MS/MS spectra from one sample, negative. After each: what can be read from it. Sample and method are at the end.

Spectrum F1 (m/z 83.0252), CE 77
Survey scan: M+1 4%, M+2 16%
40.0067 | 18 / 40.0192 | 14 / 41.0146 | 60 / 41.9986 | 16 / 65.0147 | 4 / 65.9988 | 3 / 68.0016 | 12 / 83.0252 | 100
The ion is C3H3N2O-. Confidence 1.00. Eluted at 0.1 min.
Fragment ions: 83.0252 C3H3N2O- (precursor); 68.0016 C2N2O-•; 65.9988 C3NO-; 65.0147 C3HN2-; 41.9986 CNO-; 40.0192 C2H2N-

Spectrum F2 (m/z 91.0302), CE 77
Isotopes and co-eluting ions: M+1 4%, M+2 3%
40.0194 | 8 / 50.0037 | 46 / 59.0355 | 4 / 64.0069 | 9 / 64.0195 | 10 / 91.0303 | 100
The ion is C5H3N2-. Confidence 1.00. Eluted at 0.1 min.
Fragment ions: 91.0303 C5H3N2- (precursor); 64.0195 C4H2N-; 64.0069 C3N2-•; 50.0037 C3N-

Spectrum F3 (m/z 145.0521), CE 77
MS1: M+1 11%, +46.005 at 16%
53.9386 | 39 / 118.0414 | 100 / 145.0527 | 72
Likely formula C7H6N4 ([M-H]-, ion C7H5N4-). Confidence 0.97. Eluted at 0.1 min.
Fragment ions: 145.0527 C7H5N4- (precursor); 118.0414 C6H4N3-

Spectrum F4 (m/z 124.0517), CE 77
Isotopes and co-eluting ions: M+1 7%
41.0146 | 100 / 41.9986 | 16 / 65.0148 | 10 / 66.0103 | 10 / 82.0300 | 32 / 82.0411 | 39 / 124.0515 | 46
The ion is C5H6N3O-. Confidence 1.00. Eluted at 0.1 min.
Fragment ions: 124.0515 C5H6N3O- (precursor); 82.0411 C3H4N3-; 82.0300 C4H4NO-; 65.0148 C3HN2-; 41.9986 CNO-

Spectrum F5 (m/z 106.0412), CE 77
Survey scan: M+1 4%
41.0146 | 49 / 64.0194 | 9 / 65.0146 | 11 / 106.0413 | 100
Likely formula C5H5N3 ([M-H]-, ion C5H4N3-). Confidence 0.90. Eluted at 0.1 min.
Fragment ions: 106.0413 C5H4N3- (precursor); 65.0146 C3HN2-; 64.0194 C4H2N-
Possible structures for C5H5N3 [M-H]- (probability): 5-ethynyl-1H-imidazol-2-amine, C#Cc1cnc(N)[nH]1: 0.11; CC(CC#N)=NC#N (in silico): 0.04; none of these: 0.85

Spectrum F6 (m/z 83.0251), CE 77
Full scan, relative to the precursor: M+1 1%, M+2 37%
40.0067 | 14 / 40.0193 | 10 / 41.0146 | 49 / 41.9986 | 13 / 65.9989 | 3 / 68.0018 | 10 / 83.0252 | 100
Likely formula C3H4N2O ([M-H]-, ion C3H3N2O-). Confidence 0.98. Eluted at 0.2 min.
Fragment ions: 83.0252 C3H3N2O- (precursor); 68.0018 C2N2O-•; 65.9989 C3NO-; 41.9986 CNO-; 40.0193 C2H2N-
Possible structures for C3H4N2O [M-H]- (probability): N-cyanoacetamide, CC(=O)NC#N: 0.25; none of these: 0.75

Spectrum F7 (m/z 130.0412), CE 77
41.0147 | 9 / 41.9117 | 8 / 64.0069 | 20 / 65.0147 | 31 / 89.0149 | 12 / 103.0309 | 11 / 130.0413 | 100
The ion is C7H4N3-. Confidence 1.00. Eluted at 0.2 min.
Fragment ions: 130.0413 C7H4N3- (precursor); 65.0147 C3HN2-; 64.0069 C3N2-•

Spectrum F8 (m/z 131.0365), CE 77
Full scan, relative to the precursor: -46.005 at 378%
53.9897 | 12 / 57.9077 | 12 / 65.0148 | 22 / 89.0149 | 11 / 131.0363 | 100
The ion is C6H3N4-. Confidence 1.00. Eluted at 0.2 min.
Fragment ions: 131.0363 C6H3N4- (precursor); 65.0148 C3HN2-

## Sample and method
MS platform: Thermo Orbitrap Exploris 240
Run type: pooled QC
Run details: material: Bacterial cells
Project: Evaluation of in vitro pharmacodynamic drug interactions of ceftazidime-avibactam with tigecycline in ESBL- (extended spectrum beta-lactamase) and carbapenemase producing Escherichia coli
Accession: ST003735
